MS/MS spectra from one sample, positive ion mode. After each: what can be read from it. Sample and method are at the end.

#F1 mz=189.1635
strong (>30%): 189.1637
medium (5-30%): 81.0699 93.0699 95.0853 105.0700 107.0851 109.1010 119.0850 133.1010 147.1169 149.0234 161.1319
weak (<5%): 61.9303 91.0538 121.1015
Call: The ion is C14H21+. Confidence 1.00. RT = 5.5 min.
Assigned peaks: 81.0699 C6H9+; 91.0538 C7H7+ (C7H14 lost); 93.0699 C7H9+ (C7H12 lost); 95.0853 C7H11+ (C7H10 lost); 105.0700 C8H9+ (C6H12 lost); 107.0851 C8H11+ (C6H10 lost); 109.1010 C8H13+ (C6H8 lost); 119.0850 C9H11+ (C5H10 lost); 121.1015 C9H13+ (C5H8 lost); 133.1010 C10H13+ (C4H8 lost); 147.1169 C11H15+ (C3H6 lost); 161.1319 C12H17+ (C2H4 lost); 189.1637 precursor

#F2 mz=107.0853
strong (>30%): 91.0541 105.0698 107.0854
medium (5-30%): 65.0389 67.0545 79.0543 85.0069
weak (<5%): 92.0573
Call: The ion is C8H11+. Confidence 1.00. RT = 5.5 min.
Assigned peaks: 65.0389 C5H5+ (C3H6 lost); 67.0545 C5H7+ (C3H4 lost); 79.0543 C6H7+ (C2H4 lost); 91.0541 C7H7+ (CH4 lost); 107.0854 precursor

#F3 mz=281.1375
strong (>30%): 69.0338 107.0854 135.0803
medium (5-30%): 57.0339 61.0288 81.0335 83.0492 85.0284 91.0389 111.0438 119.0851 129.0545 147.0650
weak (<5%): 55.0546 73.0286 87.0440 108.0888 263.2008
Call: The ion is C15H21O5+. Confidence 1.00. RT = 5.6 min.
Chance of each structure for C15H22O6 [M+H-H2O]+: Cc1ccc(C2OC(CO)C(O)C(C(O)CO)O2)cc1C (0.27); Cc1ccc(C2OCC(O)C(C(O)C(O)CO)O2)cc1C (0.09); Cc1ccc(C2OCC(O)C(C(O)C(O)CO)O2)c(C)c1 (0.07); other (0.57)
Assigned peaks: 55.0546 C4H7+; 57.0339 C3H5O+; 61.0288 C2H5O2+; 69.0338 C4H5O+; 81.0335 C5H5O+; 83.0492 C5H7O+; 85.0284 C4H5O2+; 87.0440 C4H7O2+; 91.0389 C3H7O3+; 107.0854 C8H11+; 111.0438 C6H7O2+; 119.0851 C9H11+; 129.0545 C6H9O3+; 135.0803 C9H11O+; 147.0650 C6H11O4+

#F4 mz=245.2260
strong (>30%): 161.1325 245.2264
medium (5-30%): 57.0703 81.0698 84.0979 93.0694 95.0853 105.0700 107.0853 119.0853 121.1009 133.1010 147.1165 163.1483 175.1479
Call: The ion is C18H29+. Confidence 1.00. RT = 5.9 min.
Assigned peaks: 57.0703 C4H9+; 81.0698 C6H9+; 93.0694 C7H9+; 95.0853 C7H11+; 105.0700 C8H9+; 107.0853 C8H11+; 119.0853 C9H11+; 121.1009 C9H13+; 133.1010 C10H13+; 147.1165 C11H15+ (C7H14 lost); 161.1325 C12H17+ (C6H12 lost); 163.1483 C12H19+ (C6H10 lost); 175.1479 C13H19+ (C5H10 lost); 245.2264 precursor

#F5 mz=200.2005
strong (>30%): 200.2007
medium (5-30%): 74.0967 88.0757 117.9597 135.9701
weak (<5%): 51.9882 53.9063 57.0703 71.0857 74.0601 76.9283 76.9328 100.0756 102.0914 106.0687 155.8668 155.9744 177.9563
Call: Likely formula C12H25NO ([M+H]+, ion C12H26NO+). Confidence 0.98. RT = 6.0 min.
Chance of each structure for C12H25NO [M+H]+: N,N-diethyloctanamide, CCCCCCCC(=O)N(CC)CC (0.09); Dodecanamide, CCCCCCCCCCCC(N)=O (0.07); other (0.84)
Assigned peaks: 57.0703 C4H9+; 71.0857 C5H11+; 74.0601 C3H8NO+; 74.0967 C4H12N+; 88.0757 C4H10NO+; 100.0756 C5H10NO+; 102.0914 C5H12NO+ (C7H14 lost); 200.2007 precursor

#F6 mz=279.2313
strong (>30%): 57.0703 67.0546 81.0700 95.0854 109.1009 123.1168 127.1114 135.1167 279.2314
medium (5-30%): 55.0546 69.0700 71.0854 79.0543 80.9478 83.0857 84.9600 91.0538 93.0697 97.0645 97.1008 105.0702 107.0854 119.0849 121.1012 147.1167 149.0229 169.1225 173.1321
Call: The ion is C18H31O2+. Confidence 1.00. RT = 6.2 min.
Assigned peaks: 55.0546 C4H7+; 57.0703 C4H9+; 67.0546 C5H7+; 69.0700 C5H9+; 71.0854 C5H11+; 79.0543 C6H7+; 81.0700 C6H9+; 83.0857 C6H11+; 91.0538 C7H7+; 93.0697 C7H9+; 95.0854 C7H11+; 97.0645 C6H9O+; 97.1008 C7H13+; 105.0702 C8H9+; 107.0854 C8H11+; 109.1009 C8H13+; 119.0849 C9H11+; 121.1012 C9H13+; 123.1168 C9H15+; 127.1114 C8H15O+; 135.1167 C10H15+; 147.1167 C11H15+; 169.1225 C10H17O2+; 279.2314 precursor

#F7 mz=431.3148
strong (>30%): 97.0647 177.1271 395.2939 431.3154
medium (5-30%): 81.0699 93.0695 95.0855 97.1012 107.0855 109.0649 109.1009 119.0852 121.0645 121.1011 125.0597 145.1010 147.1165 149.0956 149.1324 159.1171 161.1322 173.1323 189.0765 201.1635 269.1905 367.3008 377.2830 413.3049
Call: [M+H]+ of C27H42O4; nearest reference CC(CCCC(C)C1CCC2C3C(O)CC4=CC(=O)CCC4(C)C3CCC12C)C(=O)O, or a close isomer. The isomer CC(CCCC(C)C1CCC2C3C(O)C=C4CC(=O)CCC4(C)C3CCC12C)C(=O)O fits about as well. RT = 6.2 min.
Assigned peaks: 81.0699 C6H9+; 95.0855 C7H11+; 97.0647 C6H9O+; 107.0855 C8H11+; 109.1009 C8H13+; 119.0852 C9H11+; 121.1011 C9H13+; 125.0597 C7H9O2+; 145.1010 C11H13+; 147.1165 C11H15+; 149.0956 C10H13O+; 159.1171 C12H15+; 173.1323 C13H17+; 177.1271 C12H17O+; 201.1635 C15H21+; 269.1905 C19H25O+; 377.2830 C27H37O+ (3 H2O lost); 395.2939 C27H39O2+ (2 H2O lost); 413.3049 C27H41O3+ (H2O lost); 431.3154 precursor

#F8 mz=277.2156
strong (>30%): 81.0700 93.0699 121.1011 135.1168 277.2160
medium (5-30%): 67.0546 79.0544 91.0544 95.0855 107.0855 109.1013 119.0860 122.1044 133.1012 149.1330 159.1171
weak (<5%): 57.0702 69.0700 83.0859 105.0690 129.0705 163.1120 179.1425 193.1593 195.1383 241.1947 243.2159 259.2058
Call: The ion is C18H29O2+. Confidence 1.00. RT = 6.2 min.
Assigned peaks: 57.0702 C4H9+; 67.0546 C5H7+; 69.0700 C5H9+; 79.0544 C6H7+; 81.0700 C6H9+; 91.0544 C7H7+; 93.0699 C7H9+; 95.0855 C7H11+; 107.0855 C8H11+; 109.1013 C8H13+; 119.0860 C9H11+; 121.1011 C9H13+; 133.1012 C10H13+; 135.1168 C10H15+; 149.1330 C11H17+; 159.1171 C12H15+; 163.1120 C11H15O+; 179.1425 C12H19O+ (C6H10O lost); 193.1593 C13H21O+ (C5H8O lost); 195.1383 C12H19O2+ (C6H10 lost); 241.1947 C18H25+ (2 H2O lost); 259.2058 C18H27O+ (H2O lost); 277.2160 precursor

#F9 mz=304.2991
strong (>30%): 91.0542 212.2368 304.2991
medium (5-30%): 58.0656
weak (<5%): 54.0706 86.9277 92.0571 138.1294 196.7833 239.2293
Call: [M]+ of C21H38N: Benzododecinium, CCCCCCCCCCCC[N+](C)(C)Cc1ccccc1, or an isomer much like it. Confidence 0.96. RT = 6.2 min.
Chance of each structure for C21H38N [M]+: Benzododecinium, CCCCCCCCCCCC[N+](C)(C)Cc1ccccc1 (0.96); other (0.04)
Assigned peaks: 58.0656 C3H8N+; 91.0542 C7H7+; 212.2368 C14H30N+ (C7H8 lost); 304.2991 precursor

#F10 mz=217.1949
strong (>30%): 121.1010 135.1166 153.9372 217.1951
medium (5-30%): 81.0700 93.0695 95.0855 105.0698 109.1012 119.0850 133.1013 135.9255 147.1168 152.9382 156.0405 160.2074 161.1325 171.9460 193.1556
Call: The ion is C16H25+. Confidence 1.00. RT = 6.3 min.
Assigned peaks: 81.0700 C6H9+; 93.0695 C7H9+; 95.0855 C7H11+; 105.0698 C8H9+; 109.1012 C8H13+; 119.0850 C9H11+ (C7H14 lost); 121.1010 C9H13+ (C7H12 lost); 133.1013 C10H13+ (C6H12 lost); 135.1166 C10H15+ (C6H10 lost); 147.1168 C11H15+ (C5H10 lost); 161.1325 C12H17+ (C4H8 lost); 217.1951 precursor

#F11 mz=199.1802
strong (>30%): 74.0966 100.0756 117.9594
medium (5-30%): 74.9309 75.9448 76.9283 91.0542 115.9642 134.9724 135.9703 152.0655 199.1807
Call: Likely formula C11H22N2O ([M+H]+, ion C11H23N2O+). Likely class: Organic carbonic acids and derivatives. Confidence 0.93. RT = 6.3 min.
Chance of each structure for C11H22N2O [M+H]+: 3-cyclohexyl-1,1-diethylurea, CCN(CC)C(=O)NC1CCCCC1 (0.38); other (0.62)
Assigned peaks: 74.0966 C4H12N+; 91.0542 C7H7+; 100.0756 C5H10NO+ (C6H13N lost); 199.1807 precursor

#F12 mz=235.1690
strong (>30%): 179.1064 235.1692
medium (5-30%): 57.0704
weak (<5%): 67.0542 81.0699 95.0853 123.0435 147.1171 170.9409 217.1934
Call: The ion is C15H23O2+. Confidence 1.00. RT = 6.3 min.
Assigned peaks: 57.0704 C4H9+; 67.0542 C5H7+; 81.0699 C6H9+; 95.0853 C7H11+; 123.0435 C7H7O2+; 147.1171 C11H15+ (C4H8O2 lost); 179.1064 C11H15O2+ (C4H8 lost); 235.1692 precursor

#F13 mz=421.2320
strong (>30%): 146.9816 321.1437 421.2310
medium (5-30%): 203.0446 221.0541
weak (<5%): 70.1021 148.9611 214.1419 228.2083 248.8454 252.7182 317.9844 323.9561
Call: Likely formula C18H39O7P ([M+Na]+, ion C18H39NaO7P+). Confidence 0.98. RT = 6.6 min.
Chance of each structure for C18H39O7P [M+Na]+: Tri(butoxyethyl)phosphate, CCCCOCCOP(=O)(OCCOCCCC)OCCOCCCC (0.17); other (0.83)
Assigned peaks: 146.9816 C2H5NaO4P+; 148.9611 CH3NaO5P+; 203.0446 C6H13NaO4P+; 221.0541 C6H15NaO5P+; 321.1437 C12H27NaO6P+; 421.2310 precursor

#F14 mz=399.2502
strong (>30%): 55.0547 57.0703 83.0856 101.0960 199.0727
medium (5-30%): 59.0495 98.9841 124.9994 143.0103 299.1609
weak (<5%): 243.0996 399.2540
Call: C18H39O7P, seen as [M+H]+; assigned to Tri(butoxyethyl)phosphate, CCCCOCCOP(=O)(OCCOCCCC)OCCOCCCC. Confidence 0.97. RT = 6.6 min.
Chance of each structure for C18H39O7P [M+H]+: Tri(butoxyethyl)phosphate, CCCCOCCOP(=O)(OCCOCCCC)OCCOCCCC (0.97); other (0.03)
Assigned peaks: 55.0547 C4H7+; 57.0703 C4H9+ (piece *CCCC); 59.0495 C3H7O+; 83.0856 C6H11+; 98.9841 H4O4P+; 101.0960 C6H13O+ (piece *CCOCCCC); 124.9994 C2H6O4P+; 143.0103 C2H8O5P+; 199.0727 C6H16O5P+; 299.1609 C12H28O6P+ (piece *OP(=O)(OCCOCCCC)OCCOCCCC); 399.2540 precursor

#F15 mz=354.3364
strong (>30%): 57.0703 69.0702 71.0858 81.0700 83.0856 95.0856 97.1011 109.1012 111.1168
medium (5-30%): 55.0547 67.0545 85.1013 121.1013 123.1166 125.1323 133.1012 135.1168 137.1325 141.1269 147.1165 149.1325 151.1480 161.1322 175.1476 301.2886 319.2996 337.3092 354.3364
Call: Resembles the [M+H]+ spectrum of FA 22:1 amide (m/z 338.3417); the precursor differs by +O. (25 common, 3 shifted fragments) So [M+H]+ of C22H43NO2. Reads as an extra oxygen (hydroxylated or oxidized form). The formula is firmer than the structure. RT = 6.6 min.
Assigned peaks: 55.0547 C4H7+; 57.0703 C4H9+; 67.0545 C5H7+; 69.0702 C5H9+; 71.0858 C5H11+; 81.0700 C6H9+; 83.0856 C6H11+; 85.1013 C6H13+; 95.0856 C7H11+; 97.1011 C7H13+; 109.1012 C8H13+; 111.1168 C8H15+; 121.1013 C9H13+; 123.1166 C9H15+; 125.1323 C9H17+; 135.1168 C10H15+; 137.1325 C10H17+; 141.1269 C9H17O+; 149.1325 C11H17+; 319.2996 C22H39O+ (H2O + NH3 lost); 337.3092 C22H41O2+ (NH3 lost); 354.3364 precursor

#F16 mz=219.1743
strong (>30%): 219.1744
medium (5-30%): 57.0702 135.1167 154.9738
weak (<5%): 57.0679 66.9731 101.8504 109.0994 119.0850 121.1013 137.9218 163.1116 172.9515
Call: The ion is C15H23O+. Confidence 0.96. RT = 6.6 min.
Chance of each structure for C15H22O [M+H]+: 2-methyl-6-(4-methylcyclohexa-2,4-dien-1-yl)hept-2-en-4-one, CC(C)=CC(=O)CC(C)C1C=CC(C)=CC1 (0.13); alpha-Atlantone, CC(C)=CC(=O)C=C(C)C1CC=C(C)CC1 (0.05); other (0.82)
Assigned peaks: 57.0702 C4H9+; 119.0850 C9H11+; 121.1013 C9H13+ (C6H10O lost); 135.1167 C10H15+ (C5H8O lost); 163.1116 C11H15O+ (C4H8 lost); 219.1744 precursor

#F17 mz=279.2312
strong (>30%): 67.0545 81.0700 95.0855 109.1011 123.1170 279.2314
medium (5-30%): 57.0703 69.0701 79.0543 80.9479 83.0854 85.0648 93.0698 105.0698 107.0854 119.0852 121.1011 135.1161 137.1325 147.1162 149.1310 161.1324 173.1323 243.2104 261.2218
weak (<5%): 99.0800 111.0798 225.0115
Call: The ion is C18H31O2+. Confidence 1.00. RT = 6.7 min.
Assigned peaks: 57.0703 C4H9+; 67.0545 C5H7+; 69.0701 C5H9+; 79.0543 C6H7+; 81.0700 C6H9+; 83.0854 C6H11+; 85.0648 C5H9O+; 93.0698 C7H9+; 95.0855 C7H11+; 99.0800 C6H11O+; 105.0698 C8H9+; 107.0854 C8H11+; 109.1011 C8H13+; 111.0798 C7H11O+; 119.0852 C9H11+; 121.1011 C9H13+; 123.1170 C9H15+; 135.1161 C10H15+; 137.1325 C10H17+; 147.1162 C11H15+; 161.1324 C12H17+; 243.2104 C18H27+ (2 H2O lost); 261.2218 C18H29O+ (H2O lost); 279.2314 precursor

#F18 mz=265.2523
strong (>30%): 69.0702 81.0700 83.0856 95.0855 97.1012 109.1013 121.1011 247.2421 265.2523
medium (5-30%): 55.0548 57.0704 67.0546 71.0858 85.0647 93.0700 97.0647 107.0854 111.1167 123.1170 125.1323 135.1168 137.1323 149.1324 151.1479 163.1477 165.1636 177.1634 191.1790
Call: [M+H-H2O]+ of FA 18:1, C18H34O2; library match, given at the level the spectrum supports. RT = 6.8 min.
Assigned peaks: 55.0548 C4H7+; 57.0704 C4H9+; 67.0546 C5H7+; 69.0702 C5H9+; 71.0858 C5H11+; 81.0700 C6H9+; 83.0856 C6H11+; 85.0647 C5H9O+; 93.0700 C7H9+; 95.0855 C7H11+; 97.0647 C6H9O+; 97.1012 C7H13+; 107.0854 C8H11+; 109.1013 C8H13+; 111.1167 C8H15+; 121.1011 C9H13+; 123.1170 C9H15+; 125.1323 C9H17+; 135.1168 C10H15+; 137.1323 C10H17+; 149.1324 C11H17+; 151.1479 C11H19+; 163.1477 C12H19+; 165.1636 C12H21+; 177.1634 C13H21+ (C5H12O lost); 191.1790 C14H23+ (C4H10O lost); 247.2421 C18H31+ (H2O lost); 265.2523 precursor

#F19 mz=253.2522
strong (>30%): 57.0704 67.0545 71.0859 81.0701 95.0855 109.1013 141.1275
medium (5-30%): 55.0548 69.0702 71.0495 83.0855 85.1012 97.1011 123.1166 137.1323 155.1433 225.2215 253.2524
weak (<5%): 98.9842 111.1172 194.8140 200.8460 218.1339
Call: The ion is C17H33O+. Confidence 1.00. RT = 6.9 min.
Assigned peaks: 55.0548 C4H7+; 57.0704 C4H9+; 67.0545 C5H7+; 69.0702 C5H9+; 71.0495 C4H7O+; 71.0859 C5H11+; 81.0701 C6H9+; 83.0855 C6H11+; 85.1012 C6H13+; 95.0855 C7H11+; 97.1011 C7H13+; 109.1013 C8H13+; 123.1166 C9H15+; 137.1323 C10H17+; 141.1275 C9H17O+; 155.1433 C10H19O+ (C7H14 lost); 225.2215 C15H29O+ (C2H4 lost); 253.2524 precursor

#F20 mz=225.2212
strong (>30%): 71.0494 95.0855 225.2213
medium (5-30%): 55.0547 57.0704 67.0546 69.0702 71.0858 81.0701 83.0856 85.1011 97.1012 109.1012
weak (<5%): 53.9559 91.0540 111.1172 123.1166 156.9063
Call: The ion is C15H29O+. Confidence 1.00. RT = 6.9 min.
Assigned peaks: 55.0547 C4H7+; 57.0704 C4H9+; 67.0546 C5H7+; 69.0702 C5H9+; 71.0494 C4H7O+; 71.0858 C5H11+; 81.0701 C6H9+; 83.0856 C6H11+; 85.1011 C6H13+; 95.0855 C7H11+; 97.1012 C7H13+; 109.1012 C8H13+; 111.1172 C8H15+; 123.1166 C9H15+; 225.2213 precursor

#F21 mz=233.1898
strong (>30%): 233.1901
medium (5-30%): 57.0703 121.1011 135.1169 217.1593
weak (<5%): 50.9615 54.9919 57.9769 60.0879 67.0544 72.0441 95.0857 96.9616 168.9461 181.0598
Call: The ion is C16H25O+. Confidence 0.98. RT = 6.9 min.
Chance of each structure for C16H24O [M+H]+: 1-(2,6,6-Trimethyl-2-cyclohexen-1-yl)-1,6-heptadien-3-one, C=CCCC(=O)C=CC1C(C)=CCCC1(C)C (0.39); C#CC1(O)C(C)CC=C2C(C)(C)CCCC21C (0.03); other (0.58)
Assigned peaks: 57.0703 C4H9+; 67.0544 C5H7+; 95.0857 C7H11+; 121.1011 C9H13+; 135.1169 C10H15+ (C6H10O lost); 217.1593 C15H21O+ (CH4 lost); 233.1901 precursor

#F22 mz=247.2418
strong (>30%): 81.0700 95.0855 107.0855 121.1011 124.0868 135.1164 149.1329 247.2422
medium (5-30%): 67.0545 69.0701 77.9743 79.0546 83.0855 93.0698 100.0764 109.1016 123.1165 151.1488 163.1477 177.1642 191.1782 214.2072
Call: The ion is C18H31+. Confidence 1.00. RT = 7.0 min.
Assigned peaks: 67.0545 C5H7+; 69.0701 C5H9+; 79.0546 C6H7+; 81.0700 C6H9+; 83.0855 C6H11+; 93.0698 C7H9+; 95.0855 C7H11+; 107.0855 C8H11+; 109.1016 C8H13+; 121.1011 C9H13+; 123.1165 C9H15+; 135.1164 C10H15+; 149.1329 C11H17+ (C7H14 lost); 151.1488 C11H19+ (C7H12 lost); 163.1477 C12H19+ (C6H12 lost); 177.1642 C13H21+ (C5H10 lost); 247.2422 precursor

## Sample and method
Organism: Homo sapiens
Instrument: Q Exactive
Run details: material: blood plasma; clinical group: sleep deprivation; method: C18 positive mode Q Exactive; sampling clock time: 17:20; extract: methanol-water (4:1); time: Visit1
Title: ONR Primary - Human-Plasma
Accession: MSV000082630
